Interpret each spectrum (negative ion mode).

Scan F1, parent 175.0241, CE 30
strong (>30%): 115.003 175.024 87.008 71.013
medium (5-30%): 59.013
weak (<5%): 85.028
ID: Putatively Ascorbic acid (C6H8O6, [M-H]-): O=C1OC(C(O)CO)C(O)=C1O Alternative with the same formula: OCC(O)c1oc(O)c(O)c1O. Observed at 105 s.
Peak assignments: 59.013 C2H3O2-; 71.013 C3H3O2-; 85.028 C4H5O2- loss of C2H2O4; 87.008 C3H3O3- loss of C3H4O3; 115.003 C4H3O4- loss of C2H4O2; 175.024 C6H7O6- (precursor)

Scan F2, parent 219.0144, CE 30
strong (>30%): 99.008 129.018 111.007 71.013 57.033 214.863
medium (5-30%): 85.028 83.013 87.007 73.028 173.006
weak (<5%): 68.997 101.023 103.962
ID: Composition C7H7O8-; not identified further. (p = 0.99). Observed at 106 s.
Peak assignments: 57.033 C3H5O-; 68.997 C3HO2-; 71.013 C3H3O2-; 73.028 C3H5O2-; 83.013 C4H3O2-; 85.028 C4H5O2-; 87.007 C3H3O3-; 99.008 C4H3O3-; 101.023 C4H5O3-; 111.007 C5H3O3-; 129.018 C5H5O4- loss of C2H2O4; 173.006 C6H5O6- loss of CH2O2

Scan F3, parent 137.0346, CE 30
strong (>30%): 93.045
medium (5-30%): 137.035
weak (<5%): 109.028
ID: Ion C6H5N2O2-, likely [M-H]- of C6H6N2O2; structure open. (p = 0.92). Observed at 104 s.
Peak assignments: 93.045 C5H5N2- loss of CO2; 137.035 C6H5N2O2- (precursor)
Chance of each structure for C6H6N2O2 [M-H]-: 0.33 2-aminonicotinic acid, Nc1ncccc1C(=O)O; 0.04 4-aminonicotinic acid, Nc1ccncc1C(=O)O; 0.03 6-aminonicotinic acid, Nc1ccc(C(=O)O)cn1; 0.60 not listed

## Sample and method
Source: Arabidopsis thaliana
MS platform: Thermo Q Exactive HF hybrid Orbitrap
Material: plant tissue
Method: HILIC amide, negative mode
Dataset: Arabidopsis Nit1 knockout metabolomics
Accession: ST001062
